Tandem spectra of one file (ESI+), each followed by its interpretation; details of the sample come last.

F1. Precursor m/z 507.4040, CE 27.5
- ++++ > 70 %: 81.0705 [C6H9+], 507.4042 [C31H55O5+ precursor]
- +++ 30–70 %: 57.0707 [C4H9+], 67.0550 [C5H7+], 71.0863 [C5H11+], 93.0703 [C7H9+], 95.0860 [C7H11+], 149.1325 [C11H17+]
- ++ 10–30 %: 69.0706 [C5H9+], 79.0549 [C6H7+]
ID: Tentative composition C31H55O5+.

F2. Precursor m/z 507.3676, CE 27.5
- ++++ > 70 %: 67.0550 [C5H7+]
- +++ 30–70 %: 55.0551 [C4H7+], 79.0547 [C6H7+], 81.0705 [C6H9+], 93.0704 [C7H9+], 95.0860 [C7H11+], 107.0859 [C8H11+], 109.1015 [C8H13+], 489.3575 [C30H49O5+ (loss of H2O)], 507.3653 [C30H51O6+ precursor]
ID: Ion formula C30H51O6+; adduct and structure open. Confidence 0.99.

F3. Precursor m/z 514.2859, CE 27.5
- ++++ > 70 %: 81.0342 [C5H5O+], 193.1224 [C12H17O2+], 285.1696
- +++ 30–70 %: 148.1118, 267.1593 [C15H23O4+]
- ++ 10–30 %: 83.0862 [C6H11+], 85.0290 [C4H5O2+], 95.0497 [C6H7O+], 149.1156, 373.1404
ID: Ion formula C22H44NO12+; adduct and structure open. Confidence 0.96.

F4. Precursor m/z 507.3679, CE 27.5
- ++++ > 70 %: 67.0550 [C5H7+], 81.0705 [C6H9+]
- +++ 30–70 %: 79.0549 [C6H7+], 93.0704 [C7H9+], 95.0860 [C7H11+], 109.1015 [C8H13+], 489.3567 [C30H49O5+ (loss of H2O)]
- ++ 10–30 %: 55.0551 [C4H7+], 107.0859 [C8H11+], 229.1431 [C12H21O4+]
ID: Ion formula C30H51O6+; adduct and structure open. Confidence 0.99.

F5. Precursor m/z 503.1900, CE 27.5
- ++++ > 70 %: 137.0598 [C8H9O2+]
- ++ 10–30 %: 161.0598 [C10H9O2+], 175.0753 [C11H11O2+], 187.0756 [C12H11O2+], 251.1066 [C17H15O2+], 279.1019 [C18H15O3+], 311.1277 [C19H19O4+], 323.1282 [C20H19O4+], 503.1867 [C26H31O10+ precursor]
- + ≤ 10 %: 85.0291 [C4H5O2+]
ID: Ion formula C26H31O10+; adduct and structure open. Likely class: 2-arylbenzofuran flavonoids. Confidence 1.00.

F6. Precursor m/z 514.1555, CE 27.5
- ++++ > 70 %: 153.0182 [C7H5O4+]
- +++ 30–70 %: 123.0442 [C7H7O2+], 165.0546 [C9H9O3+]
- ++ 10–30 %: 171.0287 [C7H7O5+], 315.0705 [C13H15O9+]
- + ≤ 10 %: 81.0341 [C5H5O+], 95.0495 [C6H7O+], 97.0288 [C5H5O2+], 127.0390 [C6H7O3+], 297.0606 [C13H13O8+]
ID: Ion C22H28NO13+, likely [M+NH4]+ of C22H24O13; structure open. Confidence 0.93.

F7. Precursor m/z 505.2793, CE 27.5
- ++++ > 70 %: 163.0389 [C9H7O3+]
- ++ 10–30 %: 67.0550 [C5H7+], 81.0705 [C6H9+], 95.0860 [C7H11+], 135.0441 [C8H7O2+], 145.0282 [C9H5O2+], 181.0495 [C9H9O4+], 325.2369 [C19H33O4+]
- + ≤ 10 %: 79.0549 [C6H7+], 93.0704 [C7H9+]
ID: Ion formula C28H41O8+; adduct and structure open. Confidence 0.99.

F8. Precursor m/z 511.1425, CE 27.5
- ++++ > 70 %: 349.0891 [C15H18NaO8+]
- ++ 10–30 %: 511.1422 [C21H28NaO13+ precursor]
- + ≤ 10 %: 153.0183
ID: Ion C21H28NaO13+, likely [M+Na]+ of C21H28O13; structure open. Confidence 0.99.

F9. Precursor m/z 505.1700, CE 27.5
- ++++ > 70 %: 343.1172 [C19H19O6+]
- +++ 30–70 %: 313.0702 [C17H13O6+], 328.0937 [C18H16O6+•]
- ++ 10–30 %: 310.0831 [C18H14O5+•]
- + ≤ 10 %: 85.0290, 327.0859 [C18H15O6+]
ID: Ion formula C25H29O11+; adduct and structure open. Confidence 0.99.

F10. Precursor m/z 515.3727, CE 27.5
- ++++ > 70 %: 79.0549 [C6H7+], 515.3730 [C32H51O5+ precursor]
- +++ 30–70 %: 67.0550 [C5H7+], 81.0705 [C6H9+], 91.0547 [C7H7+], 93.0703 [C7H9+], 95.0860 [C7H11+], 107.0858 [C8H11+], 135.1168 [C10H15+]
- ++ 10–30 %: 105.0703 [C8H9+]
ID: Ion formula C32H51O5+; adduct and structure open. Confidence 0.99.

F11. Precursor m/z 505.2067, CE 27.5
- ++++ > 70 %: 137.0597 [C8H9O2+]
- +++ 30–70 %: 151.0754 [C9H11O2+], 179.0703 [C10H11O3+]
- + ≤ 10 %: 81.0340 [C5H5O+], 85.0290 [C4H5O2+], 91.0547 [C7H7+], 105.0702 [C8H9+], 119.0493 [C8H7O+], 122.0364, 133.0648 [C9H9O+]
ID: Ion formula C26H33O10+; adduct and structure open. Confidence 0.98.

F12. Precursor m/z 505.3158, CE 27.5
- ++++ > 70 %: 67.0550 [C5H7+], 79.0549 [C6H7+], 91.0548 [C7H7+], 93.0704 [C7H9+], 281.1748 [C16H25O4+], 487.3057 [C29H43O6+ (loss of H2O)]
- +++ 30–70 %: 81.0706 [C6H9+], 105.0703 [C8H9+], 147.1168 [C11H15+], 207.1379 [C13H19O2+]
ID: Ion formula C29H45O7+; adduct and structure open. Confidence 0.97.

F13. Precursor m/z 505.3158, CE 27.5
- ++++ > 70 %: 79.0549 [C6H7+], 91.0548 [C7H7+], 93.0704 [C7H9+], 281.1746 [C16H25O4+]
- +++ 30–70 %: 67.0550 [C5H7+], 81.0706 [C6H9+], 105.0702 [C8H9+], 147.1169 [C11H15+], 207.1380 [C13H19O2+], 487.3053 [C29H43O6+ (loss of H2O)]
ID: Ion formula C29H45O7+; adduct and structure open. Confidence 0.97.

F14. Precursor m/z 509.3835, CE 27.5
- ++++ > 70 %: 109.1014 [C8H13+], 133.1012 [C10H13+], 509.3832 [C30H53O6+ precursor]
- +++ 30–70 %: 57.0707 [C4H9+], 67.0550 [C5H7+], 81.0705 [C6H9+], 95.0860 [C7H11+], 105.0702 [C8H9+], 151.1117 [C10H15O+], 253.1432 [C14H21O4+]
ID: Ion formula C30H53O6+; adduct and structure open. Confidence 0.98.

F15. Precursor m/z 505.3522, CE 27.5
- ++++ > 70 %: 67.0550 [C5H7+]
- +++ 30–70 %: 81.0705 [C6H9+], 91.0547 [C7H7+], 93.0704 [C7H9+], 105.0702 [C8H9+], 109.1015 [C8H13+], 119.0858 [C9H11+], 229.1433 [C12H21O4+], 259.2057 [C18H27O+]
- ++ 10–30 %: 333.2422 [C21H33O3+]
ID: Ion formula C30H49O6+; adduct and structure open. Confidence 0.99.

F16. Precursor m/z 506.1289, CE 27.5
- ++++ > 70 %: 138.0549 [C7H8NO2+]
- ++ 10–30 %: 84.0450 [C4H6NO+], 96.0448 [C5H6NO+], 126.0550 [C6H8NO2+], 144.0654 [C6H10NO3+], 168.0655 [C8H10NO3+], 186.0759 [C8H12NO4+], 204.0865 [C8H14NO5+], 303.0496 [C15H11O7+]
- + ≤ 10 %: 98.0604 [C5H8NO+]
ID: Ion formula C23H24NO12+; adduct and structure open. Likely class: Flavonoids. Confidence 1.00.

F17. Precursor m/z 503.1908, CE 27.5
- ++++ > 70 %: 137.0597 [C8H9O2+]
- +++ 30–70 %: 175.0754 [C11H11O2+]
- ++ 10–30 %: 123.0442 [C7H7O2+], 161.0597 [C10H9O2+], 219.0805 [C16H11O+], 251.1070 [C17H15O2+], 311.1273 [C19H19O4+], 323.1276 [C20H19O4+]
- + ≤ 10 %: 279.1013 [C18H15O3+], 291.1017 [C19H15O3+]
ID: Ion formula C26H31O10+; adduct and structure open. Confidence 1.00.

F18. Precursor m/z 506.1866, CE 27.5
- ++++ > 70 %: 147.0440 [C9H7O2+]
- +++ 30–70 %: 165.0546 [C9H9O3+]
- ++ 10–30 %: 85.0290 [C4H5O2+], 119.0493 [C8H7O+]
- + ≤ 10 %: 91.0547 [C7H7+], 145.0495
ID: Ion C21H32NO13+, likely [M+NH4]+ of C21H28O13; structure open. Likely class: Cinnamic acids and derivatives. Confidence 1.00.
Candidates for C21H28O13 [M+NH4]+, with the chance of each: O=C(C=Cc1ccc(OC2OC(CO)C(O)C(O)C2O)cc1)OC1OC(CO)C(O)C(O)C1O (in silico): 0.20 | not listed: 0.80

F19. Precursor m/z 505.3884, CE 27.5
- ++++ > 70 %: 81.0341 [C5H5O+], 505.3885 [C31H53O5+ precursor]
- +++ 30–70 %: 57.0707 [C4H9+], 81.0705 [C6H9+], 83.0861 [C6H11+], 95.0860 [C7H11+], 193.1222 [C12H17O2+]
- ++ 10–30 %: 67.0550 [C5H7+], 71.0863 [C5H11+], 95.0496 [C6H7O+]
ID: Ion formula C31H53O5+; adduct and structure open. Confidence 0.97.

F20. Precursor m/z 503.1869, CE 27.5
- ++++ > 70 %: 207.0764 [C10H11N2O3+], 341.1342 [C15H21N2O7+]
- +++ 30–70 %: 323.1235 [C15H19N2O6+]
- ++ 10–30 %: 69.0343 [C4H5O+], 81.0341 [C5H5O+], 85.0290 [C4H5O2+]
- + ≤ 10 %: 97.0289 [C5H5O2+], 99.0445 [C5H7O2+], 161.0710 [C9H9N2O+], 189.0659 [C10H9N2O2+]
ID: Ion C21H31N2O12+, likely [M+H]+ of C21H30N2O12; structure open. Confidence 0.92.

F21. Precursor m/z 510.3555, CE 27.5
- ++++ > 70 %: 72.0815 [C4H10N+]
- ++ 10–30 %: 341.3047 [C21H41O3+]
- + ≤ 10 %: 57.0708 [C4H9+], 70.0659, 90.0919 [C4H12NO+], 170.0576 [C4H13NO4P+]
ID: Ion C25H53NO7P+, likely [M+H]+ of C25H52NO7P; structure open. Likely class: Glycerophospholipids. Confidence 0.97.
Candidates for C25H52NO7P [M+H]+, with the chance of each: CCCCCCCCCCCCCCCCCC(=O)OCC(O)COP(=O)(O)OCCN(C)C: 0.46 | CCCCCCCCCCCCCCCCCC(=O)OC(CO)COP(=O)(O)OCCN(C)C: 0.03 | not listed: 0.51

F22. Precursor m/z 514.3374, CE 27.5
- ++++ > 70 %: 67.0550 [C5H7+], 81.0705 [C6H9+], 93.0704 [C7H9+], 269.1747 [C15H25O4+], 479.3011 [C27H43O7+ (loss of H2O + NH3)]
- +++ 30–70 %: 79.0548 [C6H7+], 81.0342 [C5H5O+], 91.0548 [C7H7+], 211.1328 [C12H19O3+], 285.1696 [C15H25O5+]
ID: Ion C27H48NO8+, likely [M+NH4]+ of C27H44O8; structure open. Confidence 0.97.

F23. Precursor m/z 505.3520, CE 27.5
- ++++ > 70 %: 67.0550 [C5H7+], 81.0341 [C5H5O+], 81.0705 [C6H9+]
- +++ 30–70 %: 55.0550 [C4H7+], 79.0549 [C6H7+], 83.0861 [C6H11+], 91.0547 [C7H7+], 93.0703 [C7H9+], 95.0860 [C7H11+], 109.1014 [C8H13+]
ID: Ion formula C30H49O6+; adduct and structure open. Confidence 0.99.

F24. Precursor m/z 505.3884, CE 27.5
- ++++ > 70 %: 81.0341 [C5H5O+], 505.3887 [C31H53O5+ precursor]
- +++ 30–70 %: 57.0707 [C4H9+], 193.1223 [C12H17O2+]
- ++ 10–30 %: 67.0550 [C5H7+], 71.0862 [C5H11+], 81.0705 [C6H9+], 83.0861 [C6H11+], 95.0496 [C6H7O+], 95.0860 [C7H11+]
ID: Ion formula C31H53O5+; adduct and structure open. Confidence 0.97.

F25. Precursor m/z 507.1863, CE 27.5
- ++++ > 70 %: 209.0808 [C11H13O4+]
- +++ 30–70 %: 345.1331 [C19H21O6+]
- + ≤ 10 %: 153.0546 [C8H9O3+], 194.0573
ID: Ion formula C25H31O11+; adduct and structure open. Confidence 0.99.

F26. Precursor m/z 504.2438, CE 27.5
- ++++ > 70 %: 153.0182 [C7H5O4+]
- ++ 10–30 %: 171.0288 [C7H7O5+], 315.0708 [C13H15O9+]
- + ≤ 10 %: 81.0341 [C5H5O+], 85.0290, 99.0808 [C6H11O+], 109.0288 [C6H5O2+], 127.0392 [C6H7O3+], 143.0340 [C6H7O4+], 297.0604
ID: Ion C23H38NO11+, likely [M+NH4]+ of C23H34O11; structure open. Confidence 0.98.

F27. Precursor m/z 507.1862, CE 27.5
- ++++ > 70 %: 107.0495 [C7H7O+], 299.1277 [C18H19O4+]
- +++ 30–70 %: 165.0911 [C10H13O2+], 209.0809 [C11H13O4+], 268.1095 [C17H16O3+•], 284.1043 [C17H16O4+•], 327.1225 [C19H19O5+], 345.1332 [C19H21O6+]
- ++ 10–30 %: 253.0859 [C16H13O3+], 269.0808 [C16H13O4+]
ID: Ion formula C25H31O11+; adduct and structure open. Confidence 0.95.

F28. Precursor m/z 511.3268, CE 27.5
- ++++ > 70 %: 67.0550 [C5H7+], 81.0705 [C6H9+], 91.0548 [C7H7+], 511.3287 [C28H47O8+ precursor]
- +++ 30–70 %: 71.0499 [C4H7O+], 79.0549 [C6H7+], 81.0341 [C5H5O+], 105.0703 [C8H9+], 193.1224 [C12H17O2+], 211.1329 [C12H19O3+]
ID: Ion formula C28H47O8+; adduct and structure open. Confidence 0.98.

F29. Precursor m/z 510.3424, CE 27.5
- ++++ > 70 %: 475.3054 [C28H43O6+ (loss of H2O + NH3)]
- +++ 30–70 %: 67.0550 [C5H7+], 79.0549 [C6H7+], 81.0705 [C6H9+], 91.0548 [C7H7+], 93.0704 [C7H9+], 269.1749 [C15H25O4+], 281.1747 [C16H25O4+]
- ++ 10–30 %: 95.0862 [C7H11+], 105.0703 [C8H9+]
ID: Ion C28H48NO7+, likely [M+NH4]+ of C28H44O7; structure open. Confidence 0.95.

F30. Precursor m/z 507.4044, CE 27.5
- ++++ > 70 %: 81.0705 [C6H9+], 507.4044 [C31H55O5+ precursor]
- +++ 30–70 %: 57.0708 [C4H9+], 67.0550 [C5H7+], 71.0863 [C5H11+], 93.0704 [C7H9+], 95.0860 [C7H11+]
- ++ 10–30 %: 69.0706 [C5H9+], 79.0549 [C6H7+], 83.0861 [C6H11+]
ID: Tentative composition C31H55O5+.

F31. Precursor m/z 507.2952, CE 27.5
- ++++ > 70 %: 163.0389 [C9H7O3+]
- ++ 10–30 %: 67.0550 [C5H7+], 81.0705 [C6H9+], 95.0860 [C7H11+], 135.0441 [C8H7O2+], 145.0283 [C9H5O2+], 181.0495 [C9H9O4+], 327.2526 [C19H35O4+]
- + ≤ 10 %: 55.0551 [C4H7+], 69.0706 [C5H9+]
ID: Ion formula C28H43O8+; adduct and structure open. Confidence 0.98.

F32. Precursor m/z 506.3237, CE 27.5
- ++++ > 70 %: 72.0815 [C4H10N+]
- ++ 10–30 %: 337.2733 [C21H37O3+]
- + ≤ 10 %: 67.0550, 70.0658, 81.0706, 90.0918, 170.0578 [C4H13NO4P+]
ID: Ion C25H49NO7P+, likely [M+H]+ of C25H48NO7P; structure open. Likely class: Glycerophospholipids. Confidence 0.99.
Candidates for C25H48NO7P [M+H]+, with the chance of each: CCCCCC=CCC=CCCCCCCCC(=O)OC(CO)COP(=O)(O)OCCN(C)C: 0.23 | CCCCCC=CCC=CCCCCCCCC(=O)OCC(O)COP(=O)(O)OCCN(C)C (in silico): 0.16 | not listed: 0.61

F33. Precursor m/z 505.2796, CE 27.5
- ++++ > 70 %: 163.0390 [C9H7O3+]
- ++ 10–30 %: 67.0550 [C5H7+], 81.0706 [C6H9+], 95.0860 [C7H11+], 135.0442 [C8H7O2+], 145.0283 [C9H5O2+], 181.0496 [C9H9O4+], 325.2373 [C19H33O4+]
- + ≤ 10 %: 79.0549 [C6H7+], 93.0704 [C7H9+]
ID: Ion formula C28H41O8+; adduct and structure open. Confidence 0.99.

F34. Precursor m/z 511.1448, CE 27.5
- ++++ > 70 %: 153.0181 [C7H5O4+]
- +++ 30–70 %: 151.0389 [C8H7O3+], 197.0809 [C10H13O4+]
- ++ 10–30 %: 73.0292 [C3H5O2+], 81.0341 [C5H5O+], 125.0597 [C7H9O2+], 171.0287 [C7H7O5+], 179.0703 [C10H11O3+], 266.0800, 331.0994
ID: Ion C23H27O13+, likely [M+H]+ of C23H26O13; structure open. Confidence 0.95.

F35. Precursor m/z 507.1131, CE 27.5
- ++++ > 70 %: 303.0497 [C15H11O7+]
- + ≤ 10 %: 69.0343, 81.0342 [C5H5O+], 85.0290 [C4H5O2+], 97.0288 [C5H5O2+], 127.0392 [C6H7O3+], 137.0234 [C7H5O3+], 153.0182 [C7H5O4+], 229.0495 [C13H9O4+]
ID: Putatively Quercetin-3-O-glucosyl-6''-acetate (C23H22O13, [M+H]+): O=c1c(OC2OC(COC(C)=O)C(O)C(O)C2O)c(-c2ccc(O)c(O)c2)oc2cc(O)cc(O)c12 Isomers are not excluded. Belongs to Flavonoids.

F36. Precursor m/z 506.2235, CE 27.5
- ++++ > 70 %: 137.0598 [C8H9O2+]
- ++ 10–30 %: 69.0342 [C4H5O+], 85.0290 [C4H5O2+], 87.0446 [C4H7O2+], 97.0289 [C5H5O2+], 115.0392 [C5H7O3+], 133.0495 [C5H9O4+], 153.0187 [C7H5O4+]
- + ≤ 10 %: 191.1067 [C12H15O2+], 195.1014 [C11H15O3+]
ID: Ion C22H36NO12+, likely [M+NH4]+ of C22H32O12; structure open. Likely class: Organooxygen compounds. Confidence 0.98.

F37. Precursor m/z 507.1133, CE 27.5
- ++++ > 70 %: 303.0497 [C15H11O7+]
- ++ 10–30 %: 81.0341 [C5H5O+]
- + ≤ 10 %: 69.0342 [C4H5O+], 85.0290 [C4H5O2+], 97.0287 [C5H5O2+], 109.0287 [C6H5O2+], 127.0391 [C6H7O3+], 153.0182 [C7H5O4+], 187.0600 [C8H11O5+], 229.0494 [C13H9O4+]
ID: [M+H]+ of Quercetin-3-O-glucosyl-6''-acetate (C23H22O13); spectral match. CC(=O)OCC1OC(Oc2c(-c3ccc(O)c(O)c3)oc3cc(O)cc(O)c3c2=O)C(O)C(O)C1O Stereochemistry is not determined. (Phenylpropanoids and polyketides > Flavonoids).

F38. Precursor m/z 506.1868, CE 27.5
- ++++ > 70 %: 147.0440 [C9H7O2+]
- +++ 30–70 %: 85.0290 [C4H5O2+], 165.0547 [C9H9O3+]
- ++ 10–30 %: 69.0342 [C4H5O+], 97.0288 [C5H5O2+], 119.0494 [C8H7O+], 127.0391 [C6H7O3+], 145.0495 [C6H9O4+]
- + ≤ 10 %: 91.0549 [C7H7+], 163.0599 [C6H11O5+]
ID: Ion C21H32NO13+, likely [M+NH4]+ of C21H28O13; structure open. Likely class: Cinnamic acids and derivatives. Confidence 0.97.
Candidates for C21H28O13 [M+NH4]+, with the chance of each: O=C(C=Cc1ccc(OC2OC(CO)C(O)C(O)C2O)cc1)OC1OC(CO)C(O)C(O)C1O (in silico): 0.20 | not listed: 0.80

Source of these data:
Source given for the study: Cheniella glauca
Acquired on: Q Exactive
Study: Reference metabolome of Cheniella glauca, several tissues, redundant spectra removed
